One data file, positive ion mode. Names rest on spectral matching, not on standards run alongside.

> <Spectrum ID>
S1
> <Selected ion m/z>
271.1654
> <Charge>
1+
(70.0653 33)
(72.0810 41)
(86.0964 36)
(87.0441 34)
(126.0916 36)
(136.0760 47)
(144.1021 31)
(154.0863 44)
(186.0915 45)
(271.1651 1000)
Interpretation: Ion formula probably C13H23N2O4+. Observed at 1.8 min.
Ranked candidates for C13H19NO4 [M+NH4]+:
  9-Angeloylretronecine N-oxide, CC=C(C)C(=O)OCC1=CC[N+]2([O-])CCC(O)C12, p=0.10
  something else, p=0.90
Fragment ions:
  70.0653 C4H8N+
  72.0810 C4H10N+ loss of C9H13NO4
  86.0964 C5H12N+ loss of C8H11NO4
  87.0441 C4H7O2+ loss of C9H16N2O2
  126.0916 C7H12NO+ loss of C6H11NO3
  136.0760 C8H10NO+ loss of C5H13NO3
  144.1021 C7H14NO2+ loss of C6H9NO2
  154.0863 C8H12NO2+ loss of C5H11NO2
  186.0915 C12H12NO+ loss of CH11NO3
  271.1651 precursor

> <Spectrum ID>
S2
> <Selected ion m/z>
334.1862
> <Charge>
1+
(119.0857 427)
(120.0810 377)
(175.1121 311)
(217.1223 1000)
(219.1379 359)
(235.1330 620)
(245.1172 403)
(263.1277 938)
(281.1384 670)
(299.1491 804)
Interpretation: Ion formula C15H28NO7+; adduct and structure open. Observed at 1.8 min.
Fragment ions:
  119.0857 C9H11+
  175.1121 C12H15O+ loss of C3H13NO6
  217.1223 C14H17O2+ loss of CH11NO5
  219.1379 C14H19O2+ loss of CH9NO5
  235.1330 C14H19O3+ loss of CH9NO4
  245.1172 C15H17O3+ loss of H11NO4
  263.1277 C15H19O4+ loss of H9NO3
  281.1384 C15H21O5+ loss of 2 H2O + NH3
  299.1491 C15H23O6+ loss of H2O + NH3

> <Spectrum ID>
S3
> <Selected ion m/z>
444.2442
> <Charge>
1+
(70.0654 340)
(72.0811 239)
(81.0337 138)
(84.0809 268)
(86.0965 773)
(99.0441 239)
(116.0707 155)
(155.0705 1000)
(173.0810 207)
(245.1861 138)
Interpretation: Ion formula C18H38NO11+; adduct and structure open. Class: Organooxygen compounds. Observed at 1.8 min.
Fragment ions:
  81.0337 C5H5O+
  99.0441 C5H7O2+
  155.0705 C8H11O3+
  173.0810 C8H13O4+

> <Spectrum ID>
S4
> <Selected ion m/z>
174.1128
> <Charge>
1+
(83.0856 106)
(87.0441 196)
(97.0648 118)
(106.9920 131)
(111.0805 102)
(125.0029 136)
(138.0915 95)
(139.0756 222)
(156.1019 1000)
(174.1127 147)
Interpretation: C8H16NO3+; most likely C8H15NO3 as [M+H]+. No structure assigned. Observed at 1.9 min.
Fragment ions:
  83.0856 C6H11+ loss of C2H5NO3
  87.0441 C4H7O2+ loss of C4H9NO
  97.0648 C6H9O+ loss of C2H7NO2
  111.0805 C7H11O+ loss of CH5NO2
  138.0915 C8H12NO+ loss of 2 H2O
  139.0756 C8H11O2+ loss of H2O + NH3
  156.1019 C8H14NO2+ loss of H2O
  174.1127 precursor

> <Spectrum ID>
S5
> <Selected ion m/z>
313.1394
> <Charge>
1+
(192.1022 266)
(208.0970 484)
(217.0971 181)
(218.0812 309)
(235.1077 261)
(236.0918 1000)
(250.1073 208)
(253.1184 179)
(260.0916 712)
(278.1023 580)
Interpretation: C14H21N2O6+; most likely C14H20N2O6 as [M+H]+. No structure assigned. Observed at 1.9 min.
Fragment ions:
  192.1022 C11H14NO2+ loss of C3H7NO4
  208.0970 C11H14NO3+ loss of C3H7NO3
  217.0971 C12H13N2O2+ loss of C2H8O4
  218.0812 C12H12NO3+ loss of C2H9NO3
  235.1077 C12H15N2O3+ loss of C2H6O3
  236.0918 C12H14NO4+ loss of C2H7NO2
  250.1073 C13H16NO4+ loss of CH5NO2
  253.1184 C12H17N2O4+ loss of C2H4O2
  260.0916 C14H14NO4+ loss of 2 H2O + NH3
  278.1023 C14H16NO5+ loss of H2O + NH3

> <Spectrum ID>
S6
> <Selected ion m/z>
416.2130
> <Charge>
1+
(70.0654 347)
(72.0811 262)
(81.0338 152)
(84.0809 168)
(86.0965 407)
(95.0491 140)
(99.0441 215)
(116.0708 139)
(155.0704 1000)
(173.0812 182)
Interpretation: Ion formula C16H34NO11+; adduct and structure open. Observed at 1.9 min.
Fragment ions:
  81.0338 C5H5O+
  95.0491 C6H7O+
  99.0441 C5H7O2+
  155.0704 C8H11O3+
  173.0812 C8H13O4+

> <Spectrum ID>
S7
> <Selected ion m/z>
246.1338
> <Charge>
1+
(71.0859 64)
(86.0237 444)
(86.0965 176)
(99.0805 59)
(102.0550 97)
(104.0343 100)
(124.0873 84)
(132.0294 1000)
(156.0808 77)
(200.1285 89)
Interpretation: C11H20NO5+; most likely C11H19NO5 as [M+H]+. No structure assigned. Class: Carboxylic acids and derivatives. Observed at 1.9 min.
Ranked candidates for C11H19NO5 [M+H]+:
  CCCCCC(=O)CC(NCC(=O)O)C(=O)O (in silico), p=0.20
  something else, p=0.80
Fragment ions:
  71.0859 C5H11+ loss of C6H9NO5
  86.0237 C3H4NO2+ loss of C8H16O3
  86.0965 C5H12N+ loss of C6H8O5
  99.0805 C6H11O+ loss of C5H9NO4
  102.0550 C4H8NO2+ loss of C7H12O3
  104.0343 C3H6NO3+ loss of C8H14O2
  132.0294 C4H6NO4+ loss of C7H14O
  156.0808 C11H10N+ loss of H10O5
  200.1285 C10H18NO3+ loss of CH2O2

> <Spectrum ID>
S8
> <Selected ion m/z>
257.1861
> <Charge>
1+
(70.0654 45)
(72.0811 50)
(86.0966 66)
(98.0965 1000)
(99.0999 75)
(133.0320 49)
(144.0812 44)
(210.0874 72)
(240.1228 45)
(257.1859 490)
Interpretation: C13H25N2O3+; most likely C13H24N2O3 as [M+H]+. No structure assigned. Class: Carboxylic acids and derivatives. Observed at 2.0 min.
Fragment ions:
  70.0654 C4H8N+ loss of C9H17NO3
  72.0811 C4H10N+ loss of C9H15NO3
  86.0966 C5H12N+ loss of C8H13NO3
  98.0965 C6H12N+ loss of C7H13NO3
  144.0812 C10H10N+ loss of C3H15NO3
  257.1859 precursor

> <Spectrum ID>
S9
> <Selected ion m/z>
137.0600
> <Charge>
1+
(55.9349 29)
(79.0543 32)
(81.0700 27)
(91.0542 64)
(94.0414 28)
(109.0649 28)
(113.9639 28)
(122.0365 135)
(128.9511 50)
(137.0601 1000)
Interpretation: Ion formula C8H9O2+; adduct and structure open. Observed at 2.0 min.
Fragment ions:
  79.0543 C6H7+ loss of C2H2O2
  81.0700 C6H9+ loss of C2O2
  91.0542 C7H7+ loss of CH2O2
  94.0414 C6H6O+•
  109.0649 C7H9O+ loss of CO
  122.0365 C7H6O2+•
  137.0601 precursor

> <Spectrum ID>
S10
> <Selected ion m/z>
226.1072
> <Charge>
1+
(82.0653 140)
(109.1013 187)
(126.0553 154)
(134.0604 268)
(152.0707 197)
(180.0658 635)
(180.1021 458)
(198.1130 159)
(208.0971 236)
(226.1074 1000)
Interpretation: C11H16NO4+; most likely C11H15NO4 as [M+H]+. No structure assigned. Observed at 2.0 min.
Fragment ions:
  82.0653 C5H8N+ loss of C6H8O4
  109.1013 C8H13+ loss of C3H3NO4
  126.0553 C6H8NO2+ loss of C5H8O2
  134.0604 C8H8NO+ loss of C3H8O3
  152.0707 C8H10NO2+ loss of C3H6O2
  180.0658 C9H10NO3+ loss of C2H6O
  180.1021 C10H14NO2+ loss of CH2O2
  198.1130 C10H16NO3+ loss of CO
  208.0971 C11H14NO3+ loss of H2O
  226.1074 precursor

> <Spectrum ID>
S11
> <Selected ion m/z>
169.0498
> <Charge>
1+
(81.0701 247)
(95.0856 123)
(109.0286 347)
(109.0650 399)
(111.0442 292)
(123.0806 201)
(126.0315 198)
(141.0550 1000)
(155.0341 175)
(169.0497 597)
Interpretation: C8H9O4+; most likely C8H8O4 as [M+H]+. No structure assigned. Observed at 2.0 min.
Ranked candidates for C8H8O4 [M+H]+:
  2,6-Dimethoxyquinone, COC1=CC(=O)C=C(OC)C1=O, p=0.18
  2,5-Dimethoxy-1,4-benzoquinone, COC1=CC(=O)C(OC)=CC1=O, p=0.14
  4,5-dimethoxycyclohexa-3,5-diene-1,2-dione, COC1=CC(=O)C(=O)C=C1OC, p=0.05
  3,5-dimethoxycyclohexa-3,5-diene-1,2-dione, COC1=CC(=O)C(=O)C(OC)=C1, p=0.04
  something else, p=0.59
Fragment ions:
  81.0701 C6H9+ loss of C2O4
  109.0286 C6H5O2+ loss of C2H4O2
  111.0442 C6H7O2+ loss of C2H2O2
  126.0315 C6H6O3+•
  141.0550 C7H9O3+ loss of CO
  155.0341 C7H7O4+ loss of CH2
  169.0497 precursor

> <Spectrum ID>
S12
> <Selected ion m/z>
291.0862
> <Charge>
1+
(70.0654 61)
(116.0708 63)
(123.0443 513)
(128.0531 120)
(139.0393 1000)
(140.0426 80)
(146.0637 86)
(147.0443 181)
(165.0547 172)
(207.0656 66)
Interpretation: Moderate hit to epicatechin, Oc1cc(O)c2c(c1)OC(c1ccc(O)c(O)c1)C(O)C2; C15H14O6 as [M+H]+. The formula is firmer than the structure. Could also be 3`,4,4`,5,7-Pentahydroxyflavan (Oc1cc(O)c2c(c1)OC(c1ccc(O)c(O)c1)CC2O). Belongs to Phenylpropanoids and polyketides > Flavonoids. Observed at 2.1 min.
Fragment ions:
  123.0443 C7H7O2+ loss of C8H8O4
  139.0393 C7H7O3+ loss of C8H8O3
  147.0443 C9H7O2+ loss of C6H8O4
  165.0547 C9H9O3+ loss of C6H6O3
  207.0656 C11H11O4+ loss of C4H4O2

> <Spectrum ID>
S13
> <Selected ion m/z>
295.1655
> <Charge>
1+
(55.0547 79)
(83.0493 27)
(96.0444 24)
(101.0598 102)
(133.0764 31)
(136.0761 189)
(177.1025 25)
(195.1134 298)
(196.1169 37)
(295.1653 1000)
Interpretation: Ion formula C15H23N2O4+; adduct and structure open. Observed at 2.1 min.
Fragment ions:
  55.0547 C4H7+
  83.0493 C5H7O+
  96.0444 C5H6NO+ loss of C10H17NO3
  101.0598 C5H9O2+ loss of C10H14N2O2
  133.0764 C8H9N2+ loss of C7H14O4
  136.0761 C8H10NO+ loss of C7H13NO3
  177.1025 C10H13N2O+ loss of C5H10O3
  195.1134 C10H15N2O2+ loss of C5H8O2
  295.1653 precursor

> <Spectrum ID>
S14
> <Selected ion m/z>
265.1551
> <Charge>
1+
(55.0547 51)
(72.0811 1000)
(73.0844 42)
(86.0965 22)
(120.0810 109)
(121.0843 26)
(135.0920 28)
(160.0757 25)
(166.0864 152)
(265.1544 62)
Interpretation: Neutral formula C14H20N2O3 ([M+H]+); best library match Valylphenylalanine, SMILES CC(C)C(N)C(=O)NC(Cc1ccccc1)C(=O)O. Observed at 2.1 min.
Fragment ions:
  55.0547 C4H7+
  72.0811 C4H10N+ valine immonium
  86.0965 C5H12N+ loss of C9H9NO3
  120.0810 C8H10N+ phenylalanine immonium
  166.0864 C9H12NO2+ loss of C5H9NO
  265.1544 precursor

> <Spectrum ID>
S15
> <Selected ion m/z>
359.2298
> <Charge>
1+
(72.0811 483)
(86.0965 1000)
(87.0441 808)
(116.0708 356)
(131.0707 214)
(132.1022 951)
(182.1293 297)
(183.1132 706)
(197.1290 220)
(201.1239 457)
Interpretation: C16H31N4O5+; most likely C16H30N4O5 as [M+H]+. No structure assigned. Observed at 2.1 min.
Fragment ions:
  72.0811 C4H10N+
  86.0965 C5H12N+
  87.0441 C4H7O2+
  116.0708 C5H10NO2+
  131.0707 C6H11O3+
  132.1022 C6H14NO2+
  182.1293 C9H16N3O+ loss of C7H15NO4
  183.1132 C9H15N2O2+ loss of C7H16N2O3
  197.1290 C10H17N2O2+ loss of C6H14N2O3
  201.1239 C9H17N2O3+ loss of C7H14N2O2

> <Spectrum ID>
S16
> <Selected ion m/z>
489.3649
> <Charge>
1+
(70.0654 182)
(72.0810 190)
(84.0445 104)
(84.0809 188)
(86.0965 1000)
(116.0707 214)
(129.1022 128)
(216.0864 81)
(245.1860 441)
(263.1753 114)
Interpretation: Ion formula C24H49N4O6+; adduct and structure open. Observed at 2.1 min.
Ranked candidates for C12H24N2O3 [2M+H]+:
  H-Leu-Ile-OH, CCC(C)C(NC(=O)C(N)CC(C)C)C(=O)O, p=0.27
  Leucylleucine, CC(C)CC(N)C(=O)NC(CC(C)C)C(=O)O, p=0.13
  Isoleucylisoleucine, CCC(C)C(N)C(=O)NC(C(=O)O)C(C)CC, p=0.11
  H-Ile-Leu-OH, CCC(C)C(N)C(=O)NC(CC(C)C)C(=O)O, p=0.09
  something else, p=0.40
Fragment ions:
  70.0654 C4H8N+
  72.0810 C4H10N+
  84.0445 C4H6NO+
  84.0809 C5H10N+
  86.0965 C5H12N+
  116.0707 C5H10NO2+
  129.1022 C6H13N2O+
  216.0864 C9H14NO5+
  245.1860 C12H25N2O3+
  263.1753 C15H23N2O2+

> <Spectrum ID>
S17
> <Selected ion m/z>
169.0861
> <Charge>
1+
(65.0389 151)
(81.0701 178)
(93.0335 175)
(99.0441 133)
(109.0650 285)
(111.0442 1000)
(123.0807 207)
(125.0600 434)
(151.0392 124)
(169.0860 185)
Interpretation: C9H13O3+; most likely C9H12O3 as [M+H]+. No structure assigned. Observed at 2.1 min.
Fragment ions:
  65.0389 C5H5+ loss of C4H8O3
  81.0701 C6H9+ loss of C3H4O3
  93.0335 C6H5O+ loss of C3H8O2
  99.0441 C5H7O2+ loss of C4H6O
  109.0650 C7H9O+ loss of C2H4O2
  111.0442 C6H7O2+ loss of C3H6O
  123.0807 C8H11O+ loss of CH2O2
  125.0600 C7H9O2+ loss of C2H4O
  169.0860 precursor

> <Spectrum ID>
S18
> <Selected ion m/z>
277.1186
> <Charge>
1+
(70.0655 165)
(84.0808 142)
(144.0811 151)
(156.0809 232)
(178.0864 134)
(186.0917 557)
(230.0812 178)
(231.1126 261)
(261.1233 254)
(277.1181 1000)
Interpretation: C14H17N2O4+; most likely C14H16N2O4 as [M+H]+. No structure assigned. Observed at 2.1 min.
Fragment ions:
  70.0655 C4H8N+
  84.0808 C5H10N+ loss of C9H7NO4
  144.0811 C10H10N+ loss of C4H7NO4
  156.0809 C11H10N+ loss of C3H7NO4
  178.0864 C10H12NO2+ loss of C4H5NO2
  186.0917 C12H12NO+ loss of C2H5NO3
  230.0812 C13H12NO3+ loss of CH5NO
  231.1126 C13H15N2O2+ loss of CH2O2
  277.1181 precursor

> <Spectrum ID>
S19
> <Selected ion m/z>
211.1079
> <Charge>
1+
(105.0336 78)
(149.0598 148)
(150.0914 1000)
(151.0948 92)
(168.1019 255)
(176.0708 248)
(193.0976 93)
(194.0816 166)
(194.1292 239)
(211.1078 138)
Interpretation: C10H15N2O3+; most likely C10H14N2O3 as [M+H]+. No structure assigned. Observed at 2.1 min.
Ranked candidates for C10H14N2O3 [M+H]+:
  NC(=O)c1ccn(CCCCC(=O)O)c1 (in silico), p=0.10
  something else, p=0.90
Fragment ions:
  105.0336 C7H5O+ loss of C3H10N2O2
  149.0598 C9H9O2+ loss of CH6N2O
  150.0914 C9H12NO+ loss of CH3NO2
  168.1019 C9H14NO2+ loss of HNCO
  176.0708 C10H10NO2+ loss of H2O + NH3
  193.0976 C10H13N2O2+ loss of H2O
  194.0816 C10H12NO3+ loss of NH3
  211.1078 precursor

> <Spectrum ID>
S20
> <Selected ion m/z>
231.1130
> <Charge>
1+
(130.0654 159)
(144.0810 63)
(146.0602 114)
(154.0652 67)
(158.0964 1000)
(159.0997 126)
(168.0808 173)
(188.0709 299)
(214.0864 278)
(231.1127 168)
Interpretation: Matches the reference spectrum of Tetrahydroharman-3-carboxylic acid. Formula C13H14N2O2, ion [M+H]+, structure CC1NC(C(=O)O)Cc2c1[nH]c1ccccc21. Belongs to Harmala alkaloids. May be an in-source fragment of S18. Observed at 2.1 min.
Fragment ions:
  130.0654 C9H8N+ indolylmethyl (quinolinium)
  144.0810 C10H10N+ loss of C3H5NO2
  146.0602 C9H8NO+ loss of C4H7NO
  154.0652 C11H8N+ loss of C2H7NO2
  158.0964 C11H12N+ loss of C2H3NO2
  168.0808 C12H10N+ loss of CH5NO2
  188.0709 C11H10NO2+ loss of C2H5N
  214.0864 C13H12NO2+ loss of NH3
  231.1127 precursor

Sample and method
Sample origin: Homo sapiens
MS platform: Q Exactive
Study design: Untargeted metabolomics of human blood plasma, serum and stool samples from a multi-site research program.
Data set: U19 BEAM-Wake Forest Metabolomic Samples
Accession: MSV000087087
